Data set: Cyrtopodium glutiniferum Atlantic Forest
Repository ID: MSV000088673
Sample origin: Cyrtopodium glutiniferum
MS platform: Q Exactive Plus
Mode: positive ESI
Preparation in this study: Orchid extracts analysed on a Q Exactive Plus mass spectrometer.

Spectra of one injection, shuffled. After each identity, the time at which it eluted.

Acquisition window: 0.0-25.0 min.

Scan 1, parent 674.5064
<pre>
674.5062=1628 [precursor]
658.4796=467
657.4816=879 [C33H69O12+ loss of NH3]
291.2170=506
233.1753=1014 [C12H25O4+]
175.1335=1866 [C9H19O3+]
117.0917=3508 [C6H13O2+]
115.0759=457 [C6H11O2+]
59.0501=9999 [C3H7O+]
57.0343=502 [C3H5O+]
</pre>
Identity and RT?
[M+NH4]+ of C33H68O12: PPG (11), CC(O)COC(C)COC(C)COC(C)COC(C)COC(C)COC(C)COC(C)COC(C)COC(C)COC(C)CO. Observed at 1298 s.
Ranked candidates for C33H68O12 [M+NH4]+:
0.94 PPG (11), CC(O)COC(C)COC(C)COC(C)COC(C)COC(C)COC(C)COC(C)COC(C)COC(C)COC(C)CO
0.06 not listed

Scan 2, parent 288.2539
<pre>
288.2546=5122 [precursor]
228.2048=658
227.2012=3728 [C14H27O2+ loss of C2H7NO]
220.9352=474
106.0869=2246 [C4H12NO2+]
90.9774=1058
89.0798=481
88.0765=9999 [C4H10NO+]
70.0660=1816 [C4H8N+]
57.0708=468 [C4H9+]
</pre>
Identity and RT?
Neutral formula C16H33NO3 ([M+H]+); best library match Lauryl diethanolamide, SMILES CCCCCCCCCCCC(=O)N(CCO)CCO. The spectrum does not place double bonds or branches. Observed at 1231 s.

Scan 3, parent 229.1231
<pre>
229.1220=4123 [precursor]
212.0664=499
194.0822=562
151.0759=3527 [C9H11O2+ loss of C6H6]
137.0602=1075 [C8H9O2+ loss of C7H8]
106.0739=1183
105.0706=9999 [C8H9+]
98.0609=1148
91.0549=501 [C7H7+]
86.0607=560
58.0661=1329
</pre>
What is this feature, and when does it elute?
C15H17O2+; most likely C15H16O2 as [M+H]+. No structure assigned. Class: Stilbenes. Observed at 1273 s.
Ranked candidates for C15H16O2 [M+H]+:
0.29 COc1cc(O)cc(CCc2ccccc2)c1
0.71 not listed

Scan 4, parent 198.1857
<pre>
198.1859=9999 [precursor]
181.0980=442
163.0871=525
135.0920=293
121.0765=362
109.0768=398
100.0765=1752 [C5H10NO+ loss of C7H14]
86.0608=2939 [C4H8NO+]
83.0863=369 [C6H11+]
74.0973=5566 [C4H12N+]
72.0453=360 [C3H6NO+]
</pre>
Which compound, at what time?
Composition C12H24NO+; not identified further. Observed at 1276 s.

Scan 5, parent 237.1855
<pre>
237.1846=6574 [precursor]
220.1172=1599
220.0977=5177
219.1754=3515 [C15H23O+ loss of H2O]
219.1132=2039
201.1638=2206
192.1030=1769
176.0707=2045
161.1331=5169 [C12H17+ loss of C3H8O2]
123.0813=1867 [C8H11O+]
121.1017=9999 [C9H13+]
119.0859=6031 [C9H11+]
117.0704=1736 [C9H9+]
111.0810=2147 [C7H11O+]
111.0445=1771 [C6H7O2+]
109.1017=3584 [C8H13+]
107.0861=1873 [C8H11+]
105.0704=1835 [C8H9+]
95.0861=4590 [C7H11+]
93.0705=4318 [C7H9+]
81.0705=5846 [C6H9+]
71.0500=1853 [C4H7O+]
</pre>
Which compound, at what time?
Composition C15H25O2+; not identified further. Observed at 1273 s.

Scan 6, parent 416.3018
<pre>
416.3017=1847 [precursor]
399.2944=1489
398.2923=5034 [C22H40NO5+ loss of H2O]
381.2834=415
380.2807=3667 [C22H38NO4+ loss of 2 H2O]
279.2323=1100
121.0694=717
120.0661=9999 [C4H10NO3+]
109.1018=684 [C8H13+]
102.0557=5449 [C4H8NO2+]
95.0860=927 [C7H11+]
81.0705=958 [C6H9+]
74.0609=8915 [C3H8NO+]
67.0550=785 [C5H7+]
57.0709=1350 [C4H9+]
56.0504=1987 [C3H6N+]
</pre>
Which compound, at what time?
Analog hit: 3-hydroxyhexadecanoyl homoserine | CCCCCCCCCCCCCC(O)CC(=O)NC(CCO)C(=O)O | [M+H]+ | delta +42.0106 | +C2H2O. So [M+H]+ of C22H41NO6. The link is tentative. Observed at 1278 s.

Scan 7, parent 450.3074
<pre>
271.2279=1172 [C16H31O3+]
226.2252=721
225.2219=3911 [C15H29O+]
207.2115=795 [C15H27+]
163.0604=447 [C6H11O5+]
145.0500=3413 [C6H9O4+]
127.0396=2405 [C6H7O3+]
123.1175=534 [C9H15+]
109.1020=812 [C8H13+]
109.0291=688 [C6H5O2+]
99.0449=541 [C5H7O2+]
97.0292=3108 [C5H5O2+]
95.0863=1808 [C7H11+]
91.0397=597 [C3H7O3+]
85.0292=9999 [C4H5O2+]
83.0863=633 [C6H11+]
81.0707=1002 [C6H9+]
81.0344=715 [C5H5O+]
69.0708=579 [C5H9+]
69.0344=1747 [C4H5O+]
67.0551=582 [C5H7+]
61.0293=967 [C2H5O2+]
</pre>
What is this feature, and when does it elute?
C22H44NO8+; most likely C22H40O8 as [M+NH4]+. No structure assigned. Observed at 1315 s.

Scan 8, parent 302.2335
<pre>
284.2952=3177
220.9374=618
131.0706=1044 [C6H11O3+]
120.0662=5024
113.0607=814 [C6H9O2+]
109.1017=2369 [C8H13+]
106.0870=4179
102.0921=3775
102.0554=1038
95.0862=2817 [C7H11+]
90.9773=940
88.0765=9999
85.1019=845 [C6H13+]
85.0656=631 [C5H9O+]
81.0706=1741 [C6H9+]
79.0548=596 [C6H7+]
74.0609=954
71.0863=1964 [C5H11+]
70.0660=5403
67.0550=2722 [C5H7+]
60.0453=761
57.0707=2951 [C4H9+]
</pre>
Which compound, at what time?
Composition C16H32NO4+; not identified further. Observed at 1305 s.

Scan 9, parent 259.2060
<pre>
259.2061=9999 [precursor]
241.1951=1034
232.1084=1251
159.1175=1106 [C12H15+]
147.1171=527 [C11H15+]
145.1012=1044 [C11H13+]
133.1017=2610 [C10H13+]
131.0862=569 [C10H11+]
125.0713=1454
121.1015=564 [C9H13+]
119.0863=2198 [C9H11+]
117.0704=496 [C9H9+]
108.0451=498
105.0701=2411 [C8H9+]
95.0861=1153 [C7H11+]
93.0705=1011 [C7H9+]
91.0549=1159 [C7H7+]
81.0705=533 [C6H9+]
81.0343=903 [C5H5O+]
80.0501=892
79.0549=1006 [C6H7+]
67.0551=877 [C5H7+]
</pre>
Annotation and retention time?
Composition C18H27O+; not identified further. Observed at 1253 s.

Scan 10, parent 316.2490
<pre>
316.2494=6923 [precursor]
298.2384=1520 [C17H32NO3+ loss of H2O]
228.2047=1008
227.2012=5122 [C14H27O2+ loss of C3H7NO2]
134.0817=2556 [C5H12NO3+]
117.0747=627
116.0712=9999 [C5H10NO2+]
95.0864=665 [C7H11+]
88.0765=1317 [C4H10NO+]
73.0293=7284 [C3H5O2+]
71.0864=618 [C5H11+]
70.0660=1608 [C4H8N+]
57.0708=904 [C4H9+]
</pre>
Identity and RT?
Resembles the [M+H]+ spectrum of Lauryl diethanolamide (CCCCCCCCCCCC(=O)N(CCO)CCO, m/z 288.2533); the precursor differs by +CO. Formula C17H33NO4, [M+H]+. The formula is firmer than the structure. Observed at 1276 s.

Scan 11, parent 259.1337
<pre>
259.1333=9550 [precursor]
232.1097=438
166.0952=432
165.0916=3796 [C10H13O2+ loss of C6H6O]
152.0797=830
151.0759=6928 [C9H11O2+]
150.0672=416
135.0807=531 [C9H11O+]
125.0711=408
122.0683=781
121.0654=9999 [C8H9O+]
108.0451=458
107.0496=740 [C7H7O+]
105.0705=1357 [C8H9+]
103.0548=1060 [C8H7+]
93.0706=1294 [C7H9+]
91.0549=1084 [C7H7+]
81.0343=482 [C5H5O+]
</pre>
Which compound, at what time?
C16H19O3+; most likely C16H18O3 as [M+H]+. No structure assigned. Observed at 1263 s.

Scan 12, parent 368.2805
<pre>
368.2830=3645 [precursor]
350.2682=1084
322.2747=697
277.2170=681 [C18H29O2+ loss of C3H9NO2]
121.1013=421 [C9H13+]
109.1015=1340 [C8H13+]
107.0862=821 [C8H11+]
106.0505=9999 [C3H8NO3+]
95.0861=2495 [C7H11+]
93.0705=912 [C7H9+]
90.0558=5654 [C3H8NO2+]
88.0402=1389 [C3H6NO2+]
83.0863=747 [C6H11+]
81.0707=2324 [C6H9+]
79.0550=410 [C6H7+]
69.0706=1230 [C5H9+]
67.0551=1911 [C5H7+]
60.0453=3318 [C2H6NO+]
57.0707=1204 [C4H9+]
</pre>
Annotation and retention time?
Composition C21H38NO4+; not identified further. Class: Carboxylic acids and derivatives. Observed at 1294 s.

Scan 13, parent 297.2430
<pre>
297.2436=3447 [precursor]
280.2361=3056
279.2327=9999 [C18H31O2+ loss of H2O]
261.2224=1647 [C18H29O+ loss of 2 H2O]
149.1332=1594 [C11H17+]
133.1017=2234 [C10H13+]
123.1172=1031 [C9H15+]
121.1017=2099 [C9H13+]
113.0968=4489 [C7H13O+]
109.1018=1589 [C8H13+]
107.0861=1231 [C8H11+]
97.1021=1111 [C7H13+]
95.0863=4047 [C7H11+]
93.0707=2212 [C7H9+]
91.0549=980 [C7H7+]
85.1020=3833 [C6H13+]
83.0862=920 [C6H11+]
81.0707=4453 [C6H9+]
79.0551=1429 [C6H7+]
69.0708=2480 [C5H9+]
67.0552=2345 [C5H7+]
57.0709=1435 [C4H9+]
</pre>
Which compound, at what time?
Composition C18H33O3+; not identified further. Observed at 1310 s.

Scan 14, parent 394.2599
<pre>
394.2608=2455 [precursor]
376.2506=944 [C22H34NO4+ loss of H2O]
365.0637=638
275.2019=1776 [C18H27O2+]
177.1280=814 [C12H17O+]
151.1122=1313
149.0965=618 [C10H13O+]
120.0662=9999 [C4H10NO3+]
107.0500=638 [C7H7O+]
102.0557=4253 [C4H8NO2+]
74.0609=4990 [C3H8NO+]
56.0504=1477 [C3H6N+]
</pre>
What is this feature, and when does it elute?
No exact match. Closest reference: FA 18:3 amide of threonine ([M+H]+ 380.2795), shifted by +13.9793 (+O -H2). Likely C22H35NO5, observed as [M+H]+. Probably CH2 oxidized to a carbonyl; the site is not known. The link is tentative. Observed at 1241 s.

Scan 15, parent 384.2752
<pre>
384.2760=3969 [precursor]
367.2685=2433
366.2651=8485 [C21H36NO4+ loss of H2O]
338.2700=3879 [C20H36NO3+ loss of CH2O2]
277.2176=1981 [C18H29O2+]
268.1913=2683 [C15H26NO3+]
250.1808=2037 [C15H24NO2+]
231.2119=1760 [C17H27+]
228.1239=3618 [C11H18NO4+]
200.1291=2917 [C10H18NO3+]
175.0974=2832 [C8H15O4+]
165.1282=3091 [C11H17O+]
135.1176=2232 [C10H15+]
111.0810=1367 [C7H11O+]
99.0814=2048 [C6H11O+]
95.0863=4626 [C7H11+]
93.0707=1814 [C7H9+]
90.0558=9999 [C3H8NO2+]
83.0864=3369 [C6H11+]
81.0707=5561 [C6H9+]
71.0865=2744 [C5H11+]
67.0551=3335 [C5H7+]
</pre>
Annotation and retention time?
C21H38NO5+; most likely C21H37NO5 as [M+H]+. No structure assigned. Class: Carboxylic acids and derivatives. Observed at 1229 s.

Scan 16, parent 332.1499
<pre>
150.0637=1128
149.0602=9999 [C9H9O2+ from *CCOC(=O)c1ccccc1]
105.0342=2293 [C7H5O+ benzoyl]
98.9849=1077
74.0608=1119
</pre>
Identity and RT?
[M+NH4]+ of C18H18O5: Diethylene glycol dibenzoate, O=C(OCCOCCOC(=O)c1ccccc1)c1ccccc1. Observed at 1318 s.
Ranked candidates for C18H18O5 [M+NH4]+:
0.96 Diethylene glycol dibenzoate, O=C(OCCOCCOC(=O)c1ccccc1)c1ccccc1
0.04 not listed

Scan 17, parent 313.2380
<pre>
313.2386=2881 [precursor]
296.2302=2236
295.2275=6723 [C18H31O3+ loss of H2O]
278.2202=2025
277.2172=9999 [C18H29O2+ loss of 2 H2O]
203.1285=1882
177.0549=2036
135.1169=1971 [C10H15+]
125.0965=1715 [C8H13O+]
121.1019=2632 [C9H13+]
109.1020=2610 [C8H13+]
107.0861=2646 [C8H11+]
99.0813=4668 [C6H11O+]
97.0655=1880 [C6H9O+]
95.0863=3816 [C7H11+]
93.0706=3064 [C7H9+]
83.0863=3044 [C6H11+]
81.0707=7431 [C6H9+]
79.0553=2069 [C6H7+]
71.0500=1847
69.0707=5248 [C5H9+]
67.0551=2541 [C5H7+]
</pre>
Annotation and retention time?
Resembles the [M+H-H2O]+ spectrum of FA 18:2;O3 (m/z 311.2217); the precursor differs by +H2. Ion formula C18H33O4+. The formula is firmer than the structure. Observed at 1295 s.
